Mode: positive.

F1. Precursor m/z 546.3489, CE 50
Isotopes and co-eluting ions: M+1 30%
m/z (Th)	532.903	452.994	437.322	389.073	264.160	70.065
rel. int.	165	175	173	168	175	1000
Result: Not annotated. It comes off at 4.7 min.

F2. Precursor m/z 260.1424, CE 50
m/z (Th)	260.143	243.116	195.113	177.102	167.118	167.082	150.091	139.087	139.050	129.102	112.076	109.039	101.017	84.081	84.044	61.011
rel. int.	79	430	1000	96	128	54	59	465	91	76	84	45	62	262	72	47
assignment	C11H22N3O2S+ precursor	C11H19N2O2S+	C10H15N2O2+	C10H13N2O+	C9H15N2O+	-	C9H12NO+	C7H11N2O+	C6H7N2O2+	C6H13N2O+	C6H10NO+	C5H5N2O+	C3H5N2S+	C5H10N+	C4H6NO+	C2H5S+
Result: Ion C11H22N3O2S+, likely [M+H]+ of C11H21N3O2S; structure open. (p = 0.85). It comes off at 4.7 min.

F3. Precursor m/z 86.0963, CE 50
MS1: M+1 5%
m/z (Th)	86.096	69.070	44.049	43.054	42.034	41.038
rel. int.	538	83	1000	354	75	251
assignment	C5H12N+ precursor	C5H9+	C2H6N+	C3H7+	C2H4N+	C3H5+
Result: Composition C5H12N+; not identified further. Possibly formed in the source. (p = 1.00). It comes off at 4.7 min.

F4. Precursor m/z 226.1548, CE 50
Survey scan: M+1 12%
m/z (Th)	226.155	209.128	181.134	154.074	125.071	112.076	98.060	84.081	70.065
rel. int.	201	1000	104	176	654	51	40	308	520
assignment	C11H20N3O2+ precursor	C11H17N2O2+	C10H17N2O+	C7H10N2O2+•	C6H9N2O+	C6H10NO+	C5H8NO+	C5H10N+	C4H8N+
Result: Ion C11H20N3O2+, likely [M+H]+ of C11H19N3O2; structure open. Class: Carboxylic acids and derivatives. (p = 0.83). It comes off at 4.7 min.
Ranked candidates for C11H19N3O2 [M+H]+: NCCCCC1NC(=O)C2CCCN2C1=O (0.30) | other (0.70)

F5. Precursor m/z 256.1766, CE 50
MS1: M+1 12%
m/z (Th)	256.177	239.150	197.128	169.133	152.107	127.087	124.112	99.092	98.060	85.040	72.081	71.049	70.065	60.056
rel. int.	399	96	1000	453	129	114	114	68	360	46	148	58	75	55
assignment	C11H22N5O2+ precursor	C11H19N4O2+	C10H17N2O2+	C9H17N2O+	C9H14NO+	C6H11N2O+	C8H14N+	C5H11N2+	C5H8NO+	C3H5N2O+	C4H10N+	C4H7O+	C4H8N+	-
Result: Ion C11H22N5O2+, likely [M+H]+ of C11H21N5O2; structure open. Class: Carboxylic acids and derivatives. (p = 0.99). It comes off at 4.7 min.
Ranked candidates for C11H21N5O2 [M+H]+: CC(C)C1NC(=O)C(CCCNC(=N)N)NC1=O (in silico) (0.20) | other (0.80)

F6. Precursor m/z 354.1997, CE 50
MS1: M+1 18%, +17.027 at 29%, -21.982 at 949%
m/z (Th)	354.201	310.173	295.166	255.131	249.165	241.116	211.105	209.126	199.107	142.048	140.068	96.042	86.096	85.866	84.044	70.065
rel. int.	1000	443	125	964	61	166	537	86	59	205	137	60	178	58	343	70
assignment	C15H29N3NaO5+ precursor	C13H25N3NaO4+	C15H23N2O4+	C10H20N2NaO4+	-	C9H18N2NaO4+	C8H16N2NaO3+	C9H18N2NaO2+	C9H15N2O3+	C4H9NNaO3+	C5H11NNaO2+	C3H7NNaO+	C5H12N+	-	C4H6NO+	C4H8N+
Result: Ion C15H29N3NaO5+, likely [M+Na]+ of C15H29N3O5; structure open. (p = 0.99). It comes off at 4.7 min.

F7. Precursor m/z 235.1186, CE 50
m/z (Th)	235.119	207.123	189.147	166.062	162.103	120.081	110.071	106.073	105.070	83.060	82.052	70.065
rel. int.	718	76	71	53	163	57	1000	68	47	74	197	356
assignment	C11H15N4O2+ precursor	C10H15N4O+	-	-	C9H12N3+	-	C5H8N3+	-	-	C4H7N2+	-	C4H8N+
Result: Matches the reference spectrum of Cyclo(his-pro). Formula C11H14N4O2, ion [M+H]+, structure O=C1NC(Cc2cnc[nH]2)C(=O)N2CCCC12. (Organic acids and derivatives / Carboxylic acids and derivatives). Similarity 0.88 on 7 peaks. It comes off at 4.7 min.

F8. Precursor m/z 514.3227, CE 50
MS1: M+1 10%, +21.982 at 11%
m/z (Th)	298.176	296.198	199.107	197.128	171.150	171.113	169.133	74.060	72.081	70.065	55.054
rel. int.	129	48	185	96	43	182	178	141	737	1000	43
assignment	C14H24N3O4+	-	C9H15N2O3+	C10H17N2O2+	-	C8H15N2O2+	C9H17N2O+	C3H8NO+	C4H10N+	C4H8N+	C4H7+
Result: Ion C24H44N5O7+, likely [M+H]+ of C24H43N5O7; structure open. Class: Polypeptides. (p = 0.99). It comes off at 4.7 min.
Ranked candidates for C24H43N5O7 [M+H]+: CC(C)C(NC(=O)C(NC(=O)C(NC(=O)C1CCCN1C(=O)C(N)C(C)O)C(C)C)C(C)C)C(=O)O (in silico) (0.22) | other (0.78)

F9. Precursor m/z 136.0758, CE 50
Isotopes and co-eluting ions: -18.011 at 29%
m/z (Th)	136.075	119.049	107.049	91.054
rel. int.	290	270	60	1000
assignment	C8H10NO+ precursor	C8H7O+	C7H7O+	C7H7+
Result: Composition C8H10NO+; not identified further. Possibly formed in the source. (p = 1.00). It comes off at 4.7 min.

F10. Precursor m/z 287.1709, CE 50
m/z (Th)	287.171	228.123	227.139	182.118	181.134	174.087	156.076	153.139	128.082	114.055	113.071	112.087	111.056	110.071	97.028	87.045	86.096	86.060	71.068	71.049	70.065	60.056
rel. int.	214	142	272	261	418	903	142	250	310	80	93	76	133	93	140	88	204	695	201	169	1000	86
assignment	C12H23N4O4+ precursor	C11H18NO4+	C11H19N2O3+	C10H16NO2+	C10H17N2O+	C6H12N3O3+	C6H10N3O2+	C9H17N2+	C5H10N3O+	C5H8NO2+	C5H9N2O+	C5H10N3+	C5H7N2O+	C5H8N3+	C5H5O2+	C4H7O2+	C5H12N+	C4H8NO+	-	C4H7O+	C4H8N+	-
Result: Ion C12H23N4O4+, likely [M+H]+ of C12H22N4O4; structure open. Class: Carboxylic acids and derivatives. (p = 0.99). It comes off at 4.7 min.

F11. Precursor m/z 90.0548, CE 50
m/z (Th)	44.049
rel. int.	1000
assignment	C2H6N+
Result: Composition C3H8NO2+; not identified further. Possibly formed in the source. (p = 1.00). It comes off at 4.7 min.

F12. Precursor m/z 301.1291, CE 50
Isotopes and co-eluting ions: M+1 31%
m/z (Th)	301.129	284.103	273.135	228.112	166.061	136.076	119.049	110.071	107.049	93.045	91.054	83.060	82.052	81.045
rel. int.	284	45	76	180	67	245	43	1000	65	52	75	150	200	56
assignment	C15H17N4O3+ precursor	C15H14N3O3+	C14H17N4O2+	C13H14N3O+	C7H8N3O2+	C8H10NO+	C8H7O+	C5H8N3+	C7H7O+	C5H5N2+	C7H7+	C4H7N2+	-	C4H5N2+
Result: Ion C15H17N4O3+, likely [M+H]+ of C15H16N4O3; structure open. Class: Carboxylic acids and derivatives. (p = 0.93). It comes off at 4.7 min.
Ranked candidates: O=C1NC(Cc2cnc[nH]2)C(=O)NC1Cc1ccc(O)cc1 as [M+H]+ (in silico) (0.19) | YH dipeptide, NC(Cc1ccc(O)cc1)C(=O)NC(Cc1cnc[nH]1)C(=O)O as [M+H-H2O]+ (0.05) | other (0.76)

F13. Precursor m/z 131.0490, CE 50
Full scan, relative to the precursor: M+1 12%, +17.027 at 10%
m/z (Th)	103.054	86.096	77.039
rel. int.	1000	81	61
assignment	C8H7+	-	C6H5+
Result: Composition C9H7O+; not identified further. (p = 1.00). It comes off at 4.7 min.
Ranked candidates for C9H8O2 [M+H-H2O]+: Cinnamic acid, O=C(O)C=Cc1ccccc1 (0.30) | other (0.70)

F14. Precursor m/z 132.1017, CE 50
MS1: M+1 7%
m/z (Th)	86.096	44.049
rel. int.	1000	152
assignment	C5H12N+	C2H6N+
Result: Tentative: Leucine (C6H13NO2, [M+H]+), CC(C)CC(N)C(=O)O, or a close isomer. Ambiguous: Norleucine (CCCCC(N)C(=O)O) fits too. Class: Organic acids and derivatives > Carboxylic acids and derivatives. It comes off at 4.7 min.

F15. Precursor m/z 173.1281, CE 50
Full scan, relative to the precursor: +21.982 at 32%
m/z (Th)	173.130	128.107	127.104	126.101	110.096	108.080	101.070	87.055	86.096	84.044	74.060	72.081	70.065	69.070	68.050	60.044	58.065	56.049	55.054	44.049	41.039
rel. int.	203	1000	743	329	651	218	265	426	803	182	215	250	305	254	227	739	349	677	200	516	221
assignment	C8H17N2O2+ precursor	C7H14NO+	-	-	C7H12N+	C7H10N+	C4H9N2O+	C3H7N2O+	C5H12N+	C4H6NO+	C3H8NO+	C4H10N+	C4H8N+	C5H9+	C4H6N+	C2H6NO+	C3H8N+	C3H6N+	C4H7+	C2H6N+	C3H5+
Result: Composition C8H17N2O2+; not identified further. Class: Carboxylic acids and derivatives. (p = 0.95). It comes off at 4.7 min.

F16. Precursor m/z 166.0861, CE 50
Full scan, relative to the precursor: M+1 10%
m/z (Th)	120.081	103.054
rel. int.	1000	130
assignment	C8H10N+	C8H7+
Result: Putatively Phenylalanine (C9H11NO2, [M+H]+): NC(Cc1ccccc1)C(=O)O. Belongs to Organic acids and derivatives / Carboxylic acids and derivatives. It comes off at 4.7 min.

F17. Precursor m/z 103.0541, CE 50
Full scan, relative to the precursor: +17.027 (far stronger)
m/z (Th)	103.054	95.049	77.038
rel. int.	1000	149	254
assignment	C8H7+ precursor	-	C6H5+
Result: Composition C8H7+; not identified further. (p = 1.00). It comes off at 4.7 min.

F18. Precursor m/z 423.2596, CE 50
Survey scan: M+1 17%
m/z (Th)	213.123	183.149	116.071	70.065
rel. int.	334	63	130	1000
assignment	C10H17N2O3+	C10H19N2O+	C5H10NO2+	C4H8N+
Result: Ion C21H35N4O5+, likely [M+H]+ of C21H34N4O5; structure open. Class: Polypeptides. (p = 0.99). It comes off at 4.7 min.
Ranked candidates for C21H34N4O5 [M+H]+: CC(C)CC(NC(=O)C1CCCN1)C(=O)N1CCCC1C(=O)N1CCCC1C(=O)O (in silico) (0.07) | CCC(C)C(NC(=O)C1CCCN1)C(=O)N1CCCC1C(=O)N1CCCC1C(=O)O (in silico) (0.06) | other (0.87)

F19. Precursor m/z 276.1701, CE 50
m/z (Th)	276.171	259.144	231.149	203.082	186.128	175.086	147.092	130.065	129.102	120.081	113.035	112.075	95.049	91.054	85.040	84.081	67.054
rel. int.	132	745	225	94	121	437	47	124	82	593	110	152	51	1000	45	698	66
assignment	C15H22N3O2+ precursor	C15H19N2O2+	C14H19N2O+	C11H11N2O2+	C13H16N+	C10H11N2O+	C9H11N2+	C9H8N+	C6H13N2O+	C8H10N+	C4H5N2O2+	C6H10NO+	C6H7O+	C7H7+	C3H5N2O+	C5H10N+	C5H7+
Result: Ion C15H22N3O2+, likely [M+H]+ of C15H21N3O2; structure open. Class: Carboxylic acids and derivatives. (p = 0.97). It comes off at 4.7 min.
Ranked candidates for C15H21N3O2 [M+H]+: 3-(4-aminobutyl)-6-benzylpiperazine-2,5-dione, NCCCCC1NC(=O)C(Cc2ccccc2)NC1=O (0.17) | CC(C)(N)CC1NC(=O)C(Cc2ccccc2)NC1=O (in silico) (0.05) | other (0.78)

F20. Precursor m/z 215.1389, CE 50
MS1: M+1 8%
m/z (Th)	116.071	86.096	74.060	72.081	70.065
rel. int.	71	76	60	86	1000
assignment	C5H10NO2+	C5H12N+	C3H8NO+	C4H10N+ valine immonium	C4H8N+ pyrrolinium (proline/pyrrolidine immonium)
Result: H-Pro-Val-OH, C10H18N2O3, [M+H]+, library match (level 2). SMILES C(=O)(NC(C(=O)O)C(C)C)C1CCCN1. (Organic acids and derivatives > Carboxylic acids and derivatives). It comes off at 4.7 min.

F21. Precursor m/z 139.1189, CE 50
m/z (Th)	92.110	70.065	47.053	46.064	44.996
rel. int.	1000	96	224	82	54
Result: Unassigned. It comes off at 4.7 min.

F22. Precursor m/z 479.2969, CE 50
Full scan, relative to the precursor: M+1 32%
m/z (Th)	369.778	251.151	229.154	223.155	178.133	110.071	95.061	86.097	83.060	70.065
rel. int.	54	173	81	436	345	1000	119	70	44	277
assignment	-	C12H19N4O2+	C11H21N2O3+	C11H19N4O+	C10H16N3+	C5H8N3+	C5H7N2+	C5H12N+	C4H7N2+	C4H8N+
Result: Ion C23H39N6O5+, likely [M+H]+ of C23H38N6O5; structure open. Class: Polypeptides. (p = 1.00). It comes off at 4.7 min.
Ranked candidates for C23H38N6O5 [M+H]+: CC(C)CC(NC(=O)C1CCCN1C(=O)C(CC(C)C)NC(=O)C(N)Cc1cnc[nH]1)C(=O)O (in silico) (0.08) | CCC(C)C(NC(=O)C1CCCN1C(=O)C(NC(=O)C(N)Cc1cnc[nH]1)C(C)CC)C(=O)O (in silico) (0.03) | CCC(C)C(NC(=O)C1CCCN1C(=O)C(CC(C)C)NC(=O)C(N)Cc1cnc[nH]1)C(=O)O (in silico) (0.03) | CCC(C)C(NC(=O)C(N)Cc1cnc[nH]1)C(=O)N1CCCC1C(=O)NC(CC(C)C)C(=O)O (in silico) (0.03) | other (0.83)

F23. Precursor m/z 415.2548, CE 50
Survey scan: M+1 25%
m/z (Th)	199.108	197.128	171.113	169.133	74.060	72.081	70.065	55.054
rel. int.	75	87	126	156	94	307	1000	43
assignment	C9H15N2O3+	C10H17N2O2+	C8H15N2O2+	C9H17N2O+	C3H8NO+	C4H10N+	C4H8N+	C4H7+
Result: Ion C19H35N4O6+, likely [M+H]+ of C19H34N4O6; structure open. Class: Polypeptides. (p = 1.00). It comes off at 4.7 min.
Ranked candidates for C19H34N4O6 [M+H]+: CC(C)C(NC(=O)C(NC(=O)C1CCCN1C(=O)C(N)C(C)O)C(C)C)C(=O)O (in silico) (0.21) | other (0.79)

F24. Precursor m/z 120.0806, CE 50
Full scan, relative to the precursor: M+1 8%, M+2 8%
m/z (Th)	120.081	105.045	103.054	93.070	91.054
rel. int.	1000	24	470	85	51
assignment	C8H10N+ precursor	-	C8H7+	C7H9+	C7H7+
Result: Composition C8H10N+; not identified further. Possibly formed in the source. (p = 1.00). It comes off at 4.7 min.

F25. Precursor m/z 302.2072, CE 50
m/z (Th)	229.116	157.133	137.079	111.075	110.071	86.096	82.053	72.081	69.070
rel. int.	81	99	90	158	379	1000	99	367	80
assignment	-	C8H17N2O+	-	-	C5H8N3+	C5H12N+	-	C4H10N+	C5H9+
Result: Ion C14H28N3O4+, likely [M+H]+ of C14H27N3O4; structure open. (p = 0.99). It comes off at 4.7 min.

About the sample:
Instrument: Thermo Orbitrap Exploris 240
Run type: pooled QC
Sample: material: Bacterial cells
Study: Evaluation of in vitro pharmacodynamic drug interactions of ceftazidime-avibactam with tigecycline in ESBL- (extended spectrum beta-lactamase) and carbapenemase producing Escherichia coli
